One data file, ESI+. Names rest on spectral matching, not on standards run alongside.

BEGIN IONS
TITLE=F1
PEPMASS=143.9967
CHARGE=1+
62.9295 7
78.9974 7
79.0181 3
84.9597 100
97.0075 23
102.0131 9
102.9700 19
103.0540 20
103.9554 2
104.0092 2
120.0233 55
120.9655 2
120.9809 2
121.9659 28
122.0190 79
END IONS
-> No confident match or formula. It comes off at 181 s.

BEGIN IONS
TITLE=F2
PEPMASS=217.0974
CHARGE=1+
81.9295 3
84.0812 2
148.0753 22 C9H10NO+ loss of C3H3NO
174.0788 5
175.0863 100 C10H11N2O+ loss of C2H2O
176.0710 3
176.0902 6
200.0698 3
217.0971 14 C12H13N2O2+ precursor
END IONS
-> Formula only (level 4): ion C12H13N2O2+; adduct uncertain. It comes off at 169 s.

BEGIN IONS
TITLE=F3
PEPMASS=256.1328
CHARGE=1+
55.0546 21 C4H7+
83.0491 4 C5H7O+ loss of C11H11NO
101.0594 25 C5H9O2+ loss of C11H9N
140.0534 3
140.0678 4
156.0806 75 C11H10N+ loss of C5H8O2
157.0842 3
158.9274 3
232.9283 3
256.1327 100 C16H18NO2+ precursor
END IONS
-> C16H18NO2+; most likely C16H18NO2 as [M]+. No structure assigned. It comes off at 147 s.
Chance of each structure for C16H18NO2 [M]+: 0.18 O=C(O)CCCC[n+]1ccc(-c2ccccc2)cc1 (in silico); 0.03 O=C(O)CCCC[n+]1cccc(-c2ccccc2)c1 (in silico); 0.79 none of these

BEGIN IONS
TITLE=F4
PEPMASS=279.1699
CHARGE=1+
86.0964 20 C5H12N+ loss of C10H11NO3
120.0806 100 C8H10N+ loss of C7H13NO3
121.0840 7
279.1698 3 C15H23N2O3+ precursor
END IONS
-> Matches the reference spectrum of H-Phe-Leu-OH. Formula C15H22N2O3, ion [M+H]+, structure CC(C)CC(NC(=O)C(N)Cc1ccccc1)C(=O)O. The isomer Phenylalanylisoleucine (CCC(C)C(NC(=O)C(N)Cc1ccccc1)C(=O)O) fits about as well. It comes off at 163 s.

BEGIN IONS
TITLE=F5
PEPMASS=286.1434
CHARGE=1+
55.0546 4 C4H7+
83.0493 2
89.1199 3
101.0599 14 C5H9O2+ loss of C12H11NO
186.0912 61 C12H12NO+ loss of C5H8O2
244.1292 3
275.0262 3
286.1428 100 C17H20NO3+ precursor
END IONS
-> Ion formula C17H20NO3+; adduct and structure open. It comes off at 134 s.

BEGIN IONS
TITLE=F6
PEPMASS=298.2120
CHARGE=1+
56.8979 4
66.0894 3
72.0814 4 C4H10N+
95.0603 5 C5H7N2+
110.0711 72 C5H8N3+ loss of C10H20O3
156.0770 26 C6H10N3O2+ loss of C9H18O
201.2523 4
203.7741 5
218.1536 28 C14H20NO+ loss of CH8N2O2
252.2073 25 C14H26N3O+ loss of CH2O2
288.3556 5
298.2114 100 C15H28N3O3+ precursor
END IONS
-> C15H28N3O3+; most likely C15H27N3O3 as [M+H]+. No structure assigned. Class: Carboxylic acids and derivatives. It comes off at 151 s.

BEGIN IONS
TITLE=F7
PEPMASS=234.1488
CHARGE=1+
93.0698 6 C7H9+ loss of C7H11NO2
95.0855 6 C7H11+ loss of C7H9NO2
105.0696 5 C8H9+ loss of C6H11NO2
107.0853 22 C8H11+ loss of C6H9NO2
119.0850 7 C9H11+ loss of C5H9NO2
121.1008 8 C9H13+ loss of C5H7NO2
133.1010 7 C10H13+ loss of C4H7NO2
135.1167 7 C10H15+ loss of C4H5NO2
148.0752 18 C9H10NO+ loss of C5H10O
150.0915 4 C9H12NO+ loss of C5H8O
173.1328 6 C13H17+ loss of CH3NO2
175.1474 23 C13H19+ loss of CHNO2
176.1065 17 C11H14NO+ loss of C3H6O
191.1432 7 C13H19O+ loss of HNCO
192.1375 19 C12H18NO+ loss of C2H2O
216.1378 21 C14H18NO+ loss of H2O
217.1586 4
234.1485 100 C14H20NO2+ precursor
END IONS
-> Tentative composition C14H20NO2+. It comes off at 154 s.

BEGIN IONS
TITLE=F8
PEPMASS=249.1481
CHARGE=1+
81.0699 8 C6H9+ loss of C9H12O3
95.0852 12 C7H11+ loss of C8H10O3
105.0698 29 C8H9+ loss of C7H12O3
107.0853 26 C8H11+ loss of C7H10O3
119.0854 32 C9H11+ loss of C6H10O3
145.1008 30 C11H13+ loss of C4H8O3
149.0956 9 C10H13O+ loss of C5H8O2
161.0956 7 C11H13O+ loss of C4H8O2
161.1320 12 C12H17+ loss of C3H4O3
163.1116 23 C11H15O+ loss of C4H6O2
185.1323 30 C14H17+ loss of CH2O2 + H2O
187.1481 8 C14H19+ loss of CH2O3
189.1267 70 C13H17O+ loss of C2H4O2
203.1421 52 C14H19O+ loss of CH2O2
205.1231 7
231.1375 92 C15H19O2+ loss of H2O
232.1410 7
249.1479 100 C15H21O3+ precursor
END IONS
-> Ion formula C15H21O3+; adduct and structure open. It comes off at 178 s.

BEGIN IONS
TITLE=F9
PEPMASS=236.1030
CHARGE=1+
105.0699 100 C8H9+ loss of C3H5N3O3
137.1070 15 C8H13N2+ loss of C3HNO3
150.0659 8 C7H8N3O+ loss of C4H6O2
154.0392 6
176.0705 13 C10H10NO2+ loss of CH4N2O
180.2097 8
188.7905 7
218.0926 94 C11H12N3O2+ loss of H2O
236.1031 94 C11H14N3O3+ precursor
END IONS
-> C11H14N3O3+; most likely C11H13N3O3 as [M+H]+. No structure assigned. It comes off at 56 s.

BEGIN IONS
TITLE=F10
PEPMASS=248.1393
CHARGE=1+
55.0547 5 C4H7+ loss of C9H11N3O2
57.0524 2
84.9928 3
148.0863 4 C8H10N3+ loss of C5H8O2
148.1118 24 C10H14N+ loss of C3H4N2O2
185.1074 7 C12H13N2+ loss of CH5NO2
185.9502 3
191.8382 3
212.1176 16 C13H14N3+ loss of 2 H2O
215.1080 3
230.1283 90 C13H16N3O+ loss of H2O
231.1318 6
248.1390 100 C13H18N3O2+ precursor
END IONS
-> C13H18N3O2+; most likely C13H17N3O2 as [M+H]+. No structure assigned. It comes off at 167 s.
Chance of each structure for C13H17N3O2 [M+H]+: 0.06 OC12ONC(c3ccccn3)C1N1CCC2CC1; 0.04 5-[(3-cyano-4,6-dimethyl-2-pyridinyl)amino]pentanoic acid, Cc1cc(C)c(C#N)c(NCCCCC(=O)O)n1; 0.90 none of these

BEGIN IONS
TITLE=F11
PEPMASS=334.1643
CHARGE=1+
96.9999 3
107.0493 28 C7H7O+
129.8285 3
133.0647 45 C9H9O+
145.0647 7 C10H9O+ loss of C8H15NO4
187.0748 24 C12H11O2+ loss of C6H13NO3
205.0851 6 C12H13O3+ loss of C6H11NO2
218.8699 4
239.1051 5
263.1052 16 C18H15O2+ loss of H9NO3
271.0941 4
275.0160 3
281.1166 100 C18H17O3+ loss of 2 H2O + NH3
282.1197 6
END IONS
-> C18H24NO5+; most likely C18H20O5 as [M+NH4]+. No structure assigned. It comes off at 195 s.

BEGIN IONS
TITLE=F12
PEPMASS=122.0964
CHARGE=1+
62.9295 1
67.0544 1 C5H7+ loss of C3H5N
79.0178 2
79.0543 2 C6H7+ loss of C2H5N
81.0700 4 C6H9+ loss of C2H3N
91.0538 1 C7H7+ loss of CH5N
93.0697 3 C7H9+ loss of CH3N
94.0649 1 C6H8N+ loss of C2H4
94.0729 1
95.0487 1
97.0074 4
100.0241 2
105.0697 9 C8H9+ loss of NH3
106.0732 2
107.0728 6 C7H9N+•
116.9657 1
119.0855 1
122.0962 100 C8H12N+ precursor
END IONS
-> Ion formula C8H12N+; adduct and structure open. It comes off at 154 s.

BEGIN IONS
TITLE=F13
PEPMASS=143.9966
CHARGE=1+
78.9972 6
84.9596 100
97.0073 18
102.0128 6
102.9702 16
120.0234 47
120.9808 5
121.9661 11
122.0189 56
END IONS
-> Not annotated. It comes off at 117 s.

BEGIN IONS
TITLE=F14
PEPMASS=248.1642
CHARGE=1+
55.0547 6 C4H7+ loss of C11H15NO2
66.8914 3
83.0494 5 C5H7O+ loss of C10H15NO
83.0740 3
84.9601 5
90.9889 3
101.0600 6 C5H9O2+ loss of C10H13N
147.0923 5
148.1118 38 C10H14N+ loss of C5H8O2
248.1649 100 C15H22NO2+ precursor
END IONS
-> Ion formula C15H22NO2+; adduct and structure open. It comes off at 145 s.

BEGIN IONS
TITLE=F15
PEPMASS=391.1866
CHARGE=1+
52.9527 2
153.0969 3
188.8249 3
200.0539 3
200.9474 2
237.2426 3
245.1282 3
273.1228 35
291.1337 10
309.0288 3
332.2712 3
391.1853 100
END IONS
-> Not annotated. It comes off at 159 s.

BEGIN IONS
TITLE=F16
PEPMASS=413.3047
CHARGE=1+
81.0700 10 C6H9+
95.0855 8 C7H11+
105.0700 10 C8H9+
107.0854 11 C8H11+
109.1009 23 C8H13+
145.1008 9 C11H13+
159.1171 12 C12H15+
169.1012 9 C13H13+
171.1174 8 C13H15+
183.1174 9 C14H15+
185.1331 7 C14H17+
223.1476 11 C17H19+ loss of C10H22O3
251.1790 29 C19H23+ loss of C8H18O3
269.1893 11 C19H25O+ loss of C8H16O2
377.2842 27 C27H37O+ loss of 2 H2O
395.2947 83 C27H39O2+ loss of H2O
396.2966 7
413.3041 100 C27H41O3+ precursor
END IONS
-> Ion formula C27H41O3+; adduct and structure open. It comes off at 203 s.

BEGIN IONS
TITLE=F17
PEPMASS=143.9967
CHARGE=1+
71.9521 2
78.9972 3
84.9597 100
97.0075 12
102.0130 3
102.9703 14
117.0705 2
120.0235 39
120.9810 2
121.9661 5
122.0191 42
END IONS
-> No confident match or formula. It comes off at 97 s.

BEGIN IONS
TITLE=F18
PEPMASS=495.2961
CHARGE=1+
56.0498 7 C3H6N+
84.0807 25 C5H10N+
98.0960 13 C6H12N+
100.0755 31 C5H10NO+
112.1118 35 C7H14N+
129.1380 10 C7H17N2+
155.1176 29 C8H15N2O+
213.0911 8 C14H13O2+
225.0912 13 C15H13O2+
253.0850 9 C16H13O3+
271.0965 9
324.1584 6 C20H22NO3+ loss of C8H17N3O
350.1744 6 C22H24NO3+ loss of C6H15N3O
421.2124 8 C25H29N2O4+ loss of C3H10N2
452.2524 12 C26H34N3O4+ loss of C2H5N
466.2693 21 C27H36N3O4+ loss of CH3N
478.2727 8
495.2958 100 C28H39N4O4+ precursor
END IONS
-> C28H39N4O4+; most likely C28H38N4O4 as [M+H]+. No structure assigned. It comes off at 148 s.
Chance of each structure for C28H38N4O4 [M+H]+: 0.13 O=C1CC2NCCCNCCCCN(CCCN1)C(=O)CCc1ccc(O)c(c1)Oc1ccc2cc1 (in silico); 0.03 O=C1CC(c2ccc(O)cc2)NCCCNCCCCN(C(=O)C=Cc2ccc(O)cc2)CCCN1; 0.84 none of these

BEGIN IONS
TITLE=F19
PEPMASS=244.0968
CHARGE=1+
70.0653 10 C4H8N+ loss of C10H6O3
94.0056 4
96.0445 78 C5H6NO+ loss of C9H8O2
103.0543 63 C8H7+ loss of C6H7NO3
106.0861 4
107.0490 38 C7H7O+ loss of C7H7NO2
131.0488 67 C9H7O+ loss of C5H7NO2
192.7804 6
244.0965 100 C14H14NO3+ precursor
END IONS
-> Ion formula C14H14NO3+; adduct and structure open. It comes off at 131 s.
Chance of each structure for C14H14NO3 [M]+: 0.30 2-(3-hydroxypyridin-1-ium-1-yl)-3-phenylpropanoate, O=C(O)C(Cc1ccccc1)[n+]1cccc(O)c1; 0.70 none of these

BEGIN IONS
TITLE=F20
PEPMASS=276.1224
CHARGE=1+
55.0546 24 C4H7+
70.0653 13 C4H8N+
83.0494 5 C5H7O+ loss of C10H11NO3
101.0599 26 C5H9O2+ loss of C10H9NO2
116.0648 3
176.0703 100 C10H10NO2+ loss of C5H8O2
258.9010 4
260.0910 7 C14H14NO4+ loss of CH4
276.1214 100 C15H18NO4+ precursor
END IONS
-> Ion formula C15H18NO4+; adduct and structure open. It comes off at 142 s.

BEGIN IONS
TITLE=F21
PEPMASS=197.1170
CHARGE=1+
50.0288 2
67.8844 2
72.9374 4
84.0805 2
93.0698 4 C7H9+ loss of C4H8O3
105.0697 4 C8H9+ loss of C3H8O3
107.0854 100 C8H11+ loss of C3H6O3
112.0573 3
113.9636 20
114.9654 3
133.1011 46 C10H13+ loss of CH2O2 + H2O
135.1166 17 C10H15+ loss of CH2O3
136.1211 3
161.0954 13 C11H13O+ loss of 2 H2O
179.1064 25 C11H15O2+ loss of H2O
193.8423 2
197.1167 65 C11H17O3+ precursor
END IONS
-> Formula C11H16O3, ion [M+H]+. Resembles Loliolide (CC1(C)CC(O)CC2(C)OC(=O)C=C12) but not peak for peak; possibly an isomer. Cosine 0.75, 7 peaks. It comes off at 157 s.

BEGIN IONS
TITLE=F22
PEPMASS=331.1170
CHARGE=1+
56.0688 4
69.0701 5 C5H9+
110.0121 5
221.0955 23 C16H13O+ loss of C2H6O5
225.0911 29 C15H13O2+ loss of C3H6O4
249.0914 20 C17H13O2+ loss of CH6O4
253.0849 29 C16H13O3+ loss of C2H6O3
267.1005 68 C17H15O3+ loss of CH2O2 + H2O
268.1029 6
295.0955 100 C18H15O4+ loss of 2 H2O
296.0988 10
END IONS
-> C18H19O6+; most likely C18H18O6 as [M+H]+. No structure assigned. It comes off at 205 s.
Chance of each structure for C18H18O6 [M+H]+: 0.26 O=C(O)CCc1ccc(O)c(-c2cc(CCC(=O)O)ccc2O)c1; 0.08 O=C(O)CCc1ccc(Oc2cc(CCC(=O)O)ccc2O)cc1; 0.66 none of these

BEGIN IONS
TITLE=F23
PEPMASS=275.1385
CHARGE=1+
55.0546 6 C4H7+
84.0808 41 C5H10N+ loss of C10H9NO3
100.0752 5 C5H10NO+ loss of C10H9NO2
112.0755 92 C6H10NO+ loss of C9H9NO2
130.0860 56 C6H12NO2+ loss of C9H7NO
140.0702 100 C7H10NO2+ loss of C8H9NO
257.1277 46 C15H17N2O2+ loss of H2O
275.1384 32 C15H19N2O3+ precursor
END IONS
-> C15H19N2O3+; most likely C15H18N2O3 as [M+H]+. No structure assigned. It comes off at 150 s.
Chance of each structure for C15H18N2O3 [M+H]+: 0.10 O=C(O)CCCCNCC(=O)c1c[nH]c2ccccc12 (in silico); 0.90 none of these

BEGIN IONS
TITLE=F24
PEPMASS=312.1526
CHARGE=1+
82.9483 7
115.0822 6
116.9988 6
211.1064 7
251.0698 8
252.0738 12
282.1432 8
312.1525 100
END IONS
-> Not annotated. It comes off at 60 s.

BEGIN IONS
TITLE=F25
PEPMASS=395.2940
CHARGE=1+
67.0545 7 C5H7+
81.0700 18 C6H9+
95.0851 7 C7H11+
107.0851 6 C8H11+
109.1010 10 C8H13+
119.0850 7 C9H11+
121.1012 5 C9H13+
145.1011 7 C11H13+
157.1013 18 C12H13+
171.1160 8 C13H15+
197.1315 7 C15H17+ loss of C12H22O2
209.1320 6 C16H17+ loss of C11H22O2
223.1484 22 C17H19+ loss of C10H20O2
235.1481 6 C18H19+ loss of C9H20O2
251.1786 28 C19H23+ loss of C8H16O2
377.2827 40 C27H37O+ loss of H2O
378.2845 6
395.2932 100 C27H39O2+ precursor
END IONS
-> Ion formula C27H39O2+; adduct and structure open. Class: Steroids and steroid derivatives. It comes off at 203 s.

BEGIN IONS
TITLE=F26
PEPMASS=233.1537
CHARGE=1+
84.9598 6
92.0189 6
101.9012 7
105.0695 8 C8H9+ loss of C7H12O2
119.0854 8 C9H11+ loss of C6H10O2
125.0956 7 C8H13O+ loss of C7H8O
131.0854 9 C10H11+ loss of C5H10O2
133.1009 28 C10H13+ loss of C5H8O2
135.0800 30 C9H11O+ loss of C6H10O
145.1009 14 C11H13+ loss of C4H8O2
147.1168 7 C11H15+ loss of C4H6O2
173.1324 58 C13H17+ loss of C2H4O2
186.1498 7
187.1487 8 C14H19+ loss of CH2O2
197.1326 8 C15H17+ loss of 2 H2O
215.1424 27 C15H19O+ loss of H2O
216.1132 9
233.1528 100 C15H21O2+ precursor
END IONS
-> Ion formula C15H21O2+; adduct and structure open. It comes off at 141 s.

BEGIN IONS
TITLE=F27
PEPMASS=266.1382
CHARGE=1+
87.0443 6 C4H7O2+ loss of C10H13NO2
89.0238 4 C3H5O3+ loss of C11H15NO
100.0755 100 C5H10NO+ loss of C9H10O3
107.0489 34 C7H7O+ loss of C7H13NO3
118.0858 29 C5H12NO2+ loss of C9H8O2
165.1018 4
222.1124 5 C12H16NO3+ loss of C2H4O
237.7269 4
250.1067 5 C13H16NO4+ loss of CH4
251.2031 4
266.1392 7 C14H20NO4+ precursor
END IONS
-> Ion formula C14H20NO4+; adduct and structure open. It comes off at 170 s.

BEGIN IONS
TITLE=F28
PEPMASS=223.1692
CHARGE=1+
57.9230 3
67.0545 12 C5H7+ loss of C9H16O2
81.0699 36 C6H9+ loss of C8H14O2
83.0855 4
93.0697 13 C7H9+ loss of C7H14O2
95.0854 100 C7H11+ loss of C7H12O2
107.0855 34 C8H11+ loss of C6H12O2
109.1008 42 C8H13+ loss of C6H10O2
121.1013 7 C9H13+ loss of C5H10O2
123.1166 27 C9H15+ loss of C5H8O2
149.0957 4 C10H13O+ loss of C4H10O
161.1324 4 C12H17+ loss of C2H6O2
163.0755 3
163.1479 29 C12H19+ loss of C2H4O2
177.0424 5
187.1471 5 C14H19+ loss of 2 H2O
205.1584 13 C14H21O+ loss of H2O
223.1694 39 C14H23O2+ precursor
END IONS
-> Ion formula C14H23O2+; adduct and structure open. It comes off at 156 s.

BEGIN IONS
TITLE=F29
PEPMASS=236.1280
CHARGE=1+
55.0548 6 C4H7+ loss of C9H11NO3
64.0757 5
101.0602 12 C5H9O2+ loss of C8H9NO
105.0699 98 C8H9+ loss of C5H9NO3
112.0202 5
119.1308 5
137.1077 26
176.0717 9
218.0936 50 C13H14O3+•
218.1145 6
236.1290 100 C13H18NO3+ precursor
END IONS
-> Ion formula C13H18NO3+; adduct and structure open. It comes off at 52 s.

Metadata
Sample origin: Rattus norvegicus
Instrument: Q Exactive
Preparation in this study: Cecum content extracted in 50% methanol, diluted 10x, 5 uL injected; C18 reverse-phase UHPLC on Thermo Q Exactive, positive mode LC-MS/MS.
Sample metadata: setting: site MI; method: C18 reverse phase, positive mode, Q Exactive; extract: 50% MeOH; material: cecum
Project: CMI - SEED - Cecum Metabolomics
Keywords: rat, cecum, SEED, CMI
Repository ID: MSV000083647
